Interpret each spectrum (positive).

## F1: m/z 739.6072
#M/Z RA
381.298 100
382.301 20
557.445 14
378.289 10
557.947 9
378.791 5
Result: Ion formula C42H84NaO8+; adduct and structure open. (p = 0.97). tR 625 s.

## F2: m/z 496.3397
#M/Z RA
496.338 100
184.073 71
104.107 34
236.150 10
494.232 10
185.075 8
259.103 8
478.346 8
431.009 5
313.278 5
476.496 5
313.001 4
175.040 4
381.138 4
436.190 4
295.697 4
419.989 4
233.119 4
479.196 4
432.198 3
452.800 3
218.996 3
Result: LPC 16:0, C24H50NO7P, [M+H]+; lysophosphatidylcholine by its class-specific fragments. The spectrum gives chain length, not branching or attachment site. tR 438 s.
Fragment ions: 104.107: C5H14NO+ | 184.073: C5H15NO4P+ | 496.338: precursor

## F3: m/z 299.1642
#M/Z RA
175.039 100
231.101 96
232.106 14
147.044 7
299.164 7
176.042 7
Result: Likely formula C19H22O3 ([M+H]+, ion C19H23O3+). Likely class: Coumarins and derivatives. (p = 0.97). tR 489 s.
Chance of each structure for C19H22O3 [M+H]+: 8-(3',3'-dimethylallyl)-7-(3',3'-dimethylallyloxy)coumarin, CC(C)=CCOc1ccc2ccc(=O)oc2c1CC=C(C)C 0.31 | 7-(3-methylbut-2-enoxy)-6-(3-methylbut-2-enyl)chromen-2-one, CC(C)=CCOc1cc2oc(=O)ccc2cc1CC=C(C)C 0.04 | none of these 0.65
Fragment ions: 147.044: C9H7O2+ | 175.039: C10H7O3+ | 231.101: C14H15O3+ loss of C5H8 | 299.164: precursor

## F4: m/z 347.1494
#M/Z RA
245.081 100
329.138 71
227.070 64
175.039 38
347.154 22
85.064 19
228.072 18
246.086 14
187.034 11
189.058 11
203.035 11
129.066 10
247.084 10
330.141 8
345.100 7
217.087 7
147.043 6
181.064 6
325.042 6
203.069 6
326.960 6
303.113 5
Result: Likely formula C19H22O6 ([M+H]+, ion C19H23O6+). Likely class: Coumarins and derivatives. (p = 0.95). tR 354 s.
Chance of each structure for C19H22O6 [M+H]+: CC(C)CC(=O)OC1C(O)c2c(ccc3ccc(=O)oc23)OC1(C)C 0.47 | CCC(C)C(=O)OC1C(O)c2c(ccc3ccc(=O)oc23)OC1(C)C 0.08 | CC(C)CC(=O)OC1c2c(ccc3ccc(=O)oc23)OC(C)(C)C1O 0.03 | none of these 0.42
Fragment ions: 85.064: C5H9O+ | 147.043: C9H7O2+ | 175.039: C10H7O3+ | 181.064: C13H9O+ | 203.069: C12H11O3+ | 227.070: C14H11O3+ | 245.081: C14H13O4+ | 329.138: C19H21O5+ loss of H2O

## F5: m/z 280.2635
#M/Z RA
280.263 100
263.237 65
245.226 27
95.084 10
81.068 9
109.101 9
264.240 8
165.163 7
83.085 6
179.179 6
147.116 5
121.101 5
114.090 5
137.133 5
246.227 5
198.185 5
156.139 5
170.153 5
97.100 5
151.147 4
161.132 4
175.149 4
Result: Ion formula C18H34NO+; adduct and structure open. (p = 1.00). tR 519 s.
Fragment ions: 83.085: C6H11+ | 95.084: C7H11+ | 109.101: C8H13+ | 121.101: C9H13+ | 137.133: C10H17+ | 147.116: C11H15+ | 151.147: C11H19+ | 165.163: C12H21+ | 170.153: C10H20NO+ | 179.179: C13H23+ | 198.185: C12H24NO+ loss of C6H10 | 245.226: C18H29+ loss of H2O + NH3 | 263.237: C18H31O+ loss of NH3 | 280.263: precursor

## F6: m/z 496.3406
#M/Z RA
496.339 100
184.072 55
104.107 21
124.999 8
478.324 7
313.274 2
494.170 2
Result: Fragments are those of a lysophosphatidylcholine. Mass fits LPC 16:0, C24H50NO7P, as [M+H]+. tR 437 s.
Fragment ions: 104.107: C5H14NO+ | 124.999: C2H6O4P+ | 184.072: C9H12O4+• | 313.274: C19H37O3+ | 496.339: precursor

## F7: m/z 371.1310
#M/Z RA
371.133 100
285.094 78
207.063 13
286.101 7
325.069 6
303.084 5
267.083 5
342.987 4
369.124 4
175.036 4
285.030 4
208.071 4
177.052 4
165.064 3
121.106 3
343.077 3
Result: No annotation. tR 165 s.

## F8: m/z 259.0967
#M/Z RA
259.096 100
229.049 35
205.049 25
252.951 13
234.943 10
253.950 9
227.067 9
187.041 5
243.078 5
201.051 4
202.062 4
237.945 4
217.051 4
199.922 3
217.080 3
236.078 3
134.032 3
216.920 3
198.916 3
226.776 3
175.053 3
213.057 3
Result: Ion formula C15H15O4+; adduct and structure open. Likely class: Coumarins and derivatives. (p = 0.97). tR 320 s.
Chance of each structure for C15H14O4 [M+H]+: Xanthoxyletin, COc1c2c(cc3oc(=O)ccc13)OC(C)(C)C=C2 0.21 | 5-Methoxyseselin, COc1cc2c(c3oc(=O)ccc13)C=CC(C)(C)O2 0.11 | Alloxanthoxyletin, COc1cc2oc(=O)ccc2c2c1C=CC(C)(C)O2 0.06 | 4-methoxy-8,8-dimethylpyrano[2,3-f]chromen-2-one, COc1cc(=O)oc2c3c(ccc12)OC(C)(C)C=C3 0.05 | none of these 0.57
Fragment ions: 202.062: C12H10O3+• | 205.049: C11H9O4+ loss of C4H6 | 229.049: C13H9O4+ loss of C2H6 | 259.096: precursor

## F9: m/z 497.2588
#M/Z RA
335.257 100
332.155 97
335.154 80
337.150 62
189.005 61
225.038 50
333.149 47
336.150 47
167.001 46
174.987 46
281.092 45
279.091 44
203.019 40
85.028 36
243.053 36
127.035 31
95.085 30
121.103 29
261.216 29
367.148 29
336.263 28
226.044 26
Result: Best formula C24H37FN4O4S as [M+H]+; not identified further. tR 673 s.
Fragment ions: 85.028: C4H5O2+ | 95.085: C7H11+ | 121.103: C6H14FO+ | 167.001: C5H3N4OS+ | 189.005: C4H2FN4O4+ | 225.038: C11H10FO2S+ | 261.216: C13H29N2O3+ | 281.092: C13H14FN2O4+ | 332.155: C21H19FN3+ | 333.149: C19H22FO4+ | 337.150: C18H24FNO2S+• | 367.148: C18H24FN2O3S+

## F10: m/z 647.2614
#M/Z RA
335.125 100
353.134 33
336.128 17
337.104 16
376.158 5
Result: Ion formula C38H40NaO8+; adduct and structure open. Likely class: Coumarins and derivatives. (p = 0.97). tR 424 s.
Fragment ions: 335.125: C19H20NaO4+ | 337.104: C18H18NaO5+ | 353.134: C19H22NaO5+

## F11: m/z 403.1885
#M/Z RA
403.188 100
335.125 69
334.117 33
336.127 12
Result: Likely formula C24H28O4 ([M+Na]+, ion C24H28NaO4+). (p = 0.98). tR 558 s.
Chance of each structure for C24H28O4 [M+Na]+: Ponfolin, C=CC(C)(C)Oc1c2c(c(C(C)(C)C=C)c3oc(=O)ccc13)OC(C)(C)C=C2 0.26 | Clausarin, C=CC(C)(C)c1cc2c(O)c3c(c(C(C)(C)C=C)c2oc1=O)OC(C)(C)C=C3 0.04 | none of these 0.70
Fragment ions: 334.117: C19H19NaO4+• | 335.125: C19H20NaO4+ loss of C5H8 | 403.188: precursor

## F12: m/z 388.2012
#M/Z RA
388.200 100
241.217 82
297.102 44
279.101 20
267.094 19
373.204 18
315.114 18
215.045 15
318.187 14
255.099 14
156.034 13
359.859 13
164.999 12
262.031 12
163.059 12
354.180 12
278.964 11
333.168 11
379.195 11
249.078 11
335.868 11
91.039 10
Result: Unknown. tR 533 s.

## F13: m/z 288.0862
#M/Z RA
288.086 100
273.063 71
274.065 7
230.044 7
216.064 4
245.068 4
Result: Likely formula C15H13NO5 ([M+H]+, ion C15H14NO5+). (p = 1.00). tR 252 s.
Fragment ions: 216.064: C12H10NO3+ loss of C3H4O2 | 230.044: C12H8NO4+ loss of C3H6O | 273.063: C14H11NO5+• | 288.086: precursor

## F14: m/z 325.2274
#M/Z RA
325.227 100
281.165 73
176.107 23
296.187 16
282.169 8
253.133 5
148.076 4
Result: Ion formula C21H29N2O+; adduct and structure open. Likely class: Benzene and substituted derivatives. (p = 1.00). tR 435 s.
Fragment ions: 148.076: C9H10NO+ | 176.107: C11H14NO+ | 253.133: C16H17N2O+ loss of C5H12 | 281.165: C18H21N2O+ loss of C3H8 | 296.187: C19H24N2O+• | 325.227: precursor

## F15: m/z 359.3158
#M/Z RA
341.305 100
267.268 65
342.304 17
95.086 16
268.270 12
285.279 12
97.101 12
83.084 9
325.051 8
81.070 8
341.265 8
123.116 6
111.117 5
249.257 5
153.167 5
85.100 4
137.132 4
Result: Ion formula C21H43O4+; adduct and structure open. Likely class: Glycerolipids. (p = 1.00). tR 626 s.
Fragment ions: 81.070: C6H9+ | 85.100: C6H13+ | 95.086: C7H11+ | 97.101: C7H13+ | 111.117: C8H15+ | 123.116: C9H15+ | 137.132: C10H17+ | 249.257: C18H33+ | 267.268: C18H35O+ loss of C3H8O3 | 285.279: C18H37O2+ loss of C3H6O2 | 341.305: C21H41O3+ loss of H2O

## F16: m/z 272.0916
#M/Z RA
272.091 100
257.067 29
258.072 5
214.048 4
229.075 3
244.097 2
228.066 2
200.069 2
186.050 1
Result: Likely formula C15H13NO4 ([M+H]+, ion C15H14NO4+). (p = 0.96). tR 301 s.
Fragment ions: 214.048: C12H8NO3+ loss of C3H6O | 228.066: C13H10NO3+ loss of C2H4O | 244.097: C14H14NO3+ loss of CO | 257.067: C14H11NO4+• | 272.091: precursor

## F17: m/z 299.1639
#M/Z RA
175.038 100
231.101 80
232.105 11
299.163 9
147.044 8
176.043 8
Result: Likely formula C19H22O3 ([M+H]+, ion C19H23O3+). Likely class: Coumarins and derivatives. (p = 0.97). tR 488 s.
Chance of each structure for C19H22O3 [M+H]+: 8-(3',3'-dimethylallyl)-7-(3',3'-dimethylallyloxy)coumarin, CC(C)=CCOc1ccc2ccc(=O)oc2c1CC=C(C)C 0.31 | 7-(3-methylbut-2-enoxy)-6-(3-methylbut-2-enyl)chromen-2-one, CC(C)=CCOc1cc2oc(=O)ccc2cc1CC=C(C)C 0.04 | none of these 0.65
Fragment ions: 147.044: C9H7O2+ | 175.038: C10H7O3+ | 231.101: C14H15O3+ loss of C5H8 | 299.163: precursor

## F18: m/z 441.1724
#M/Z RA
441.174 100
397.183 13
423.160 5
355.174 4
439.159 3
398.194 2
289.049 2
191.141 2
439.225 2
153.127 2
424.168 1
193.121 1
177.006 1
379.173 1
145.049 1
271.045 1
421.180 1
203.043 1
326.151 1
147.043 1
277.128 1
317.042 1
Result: Ion formula C19H30NaO10+; adduct and structure open. (p = 0.95). tR 156 s.
Fragment ions: 145.049: C6H9O4+ | 147.043: C9H7O2+ | 153.127: C10H17O+ | 193.121: C12H17O2+ | 271.045: C11H11O8+ | 277.128: C12H21O7+ | 355.174: C18H27O7+ loss of CH3NaO3 | 379.173: C18H28NaO7+ loss of CH2O3 | 397.183: C18H30NaO8+ loss of CO2 | 423.160: C19H28NaO9+ loss of H2O | 424.168: C19H29NaO9+• | 441.174: precursor

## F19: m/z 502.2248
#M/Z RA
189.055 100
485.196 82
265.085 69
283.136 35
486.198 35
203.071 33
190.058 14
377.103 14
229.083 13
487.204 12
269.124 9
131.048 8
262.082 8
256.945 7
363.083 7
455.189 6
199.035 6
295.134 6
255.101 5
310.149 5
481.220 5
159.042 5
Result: Ion formula C30H32NO6+; adduct and structure open. Likely class: Coumarins and derivatives. (p = 1.00). tR 467 s.
Fragment ions: 189.055: C11H9O3+ | 203.071: C12H11O3+ | 255.101: C16H15O3+ | 265.085: C17H13O3+ | 283.136: C21H17N+• | 485.196: C30H29O6+ loss of NH3

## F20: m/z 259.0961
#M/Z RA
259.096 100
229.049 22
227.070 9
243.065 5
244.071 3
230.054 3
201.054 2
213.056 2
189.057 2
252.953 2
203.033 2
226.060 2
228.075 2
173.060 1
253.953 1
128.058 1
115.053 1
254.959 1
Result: Likely formula C15H14O4 ([M+H]+, ion C15H15O4+). (p = 0.95). tR 345 s.
Fragment ions: 173.060: C11H9O2+ loss of C4H6O2 | 201.054: C12H9O3+ loss of C3H6O | 203.033: C11H7O4+ loss of C4H8 | 227.070: C14H11O3+ loss of CH4O | 229.049: C13H9O4+ loss of C2H6 | 243.065: C14H11O4+ loss of CH4 | 244.071: C14H12O4+• | 259.096: precursor

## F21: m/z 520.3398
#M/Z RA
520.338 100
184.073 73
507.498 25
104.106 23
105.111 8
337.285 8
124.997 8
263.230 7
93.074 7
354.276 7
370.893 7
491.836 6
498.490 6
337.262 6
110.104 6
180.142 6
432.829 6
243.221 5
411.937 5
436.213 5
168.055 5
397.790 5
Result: Lipid: LPC 18:2 (C26H50NO7P, [M+H]+). tR 420 s.
Fragment ions: 104.106: C5H14NO+ | 184.073: C5H15NO4P+ | 337.285: C18H42O3P+ | 520.338: precursor

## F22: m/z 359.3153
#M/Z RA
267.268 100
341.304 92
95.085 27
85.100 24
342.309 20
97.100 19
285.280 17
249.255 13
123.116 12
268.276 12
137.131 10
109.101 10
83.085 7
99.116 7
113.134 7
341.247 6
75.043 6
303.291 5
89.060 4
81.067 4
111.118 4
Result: [M+H]+ of C21H42O4. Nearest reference: MG 18:0; the fit is partial. The spectrum gives chain length, not branching or attachment site. Class: monoacylglycerol. tR 625 s.
Fragment ions: 75.043: C3H7O2+ | 83.085: C6H11+ | 85.100: C6H13+ | 95.085: C7H11+ | 99.116: C7H15+ | 109.101: C8H13+ | 123.116: C9H15+ | 267.268: C18H35O+ loss of C3H8O3 | 341.304: C21H41O3+ loss of H2O

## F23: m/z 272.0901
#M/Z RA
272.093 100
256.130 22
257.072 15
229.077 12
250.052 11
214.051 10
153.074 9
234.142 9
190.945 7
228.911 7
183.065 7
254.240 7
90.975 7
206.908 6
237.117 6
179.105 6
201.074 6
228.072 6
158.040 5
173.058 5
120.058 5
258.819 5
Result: No confident match or formula. tR 269 s.

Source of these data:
Species: Citrus sinensis
Instrument: maXis 4G
Preparation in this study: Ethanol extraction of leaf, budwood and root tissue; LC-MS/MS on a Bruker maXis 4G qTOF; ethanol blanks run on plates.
Strain: Hamlin scion
Material: Leaf
Extract: ethanol
Dataset: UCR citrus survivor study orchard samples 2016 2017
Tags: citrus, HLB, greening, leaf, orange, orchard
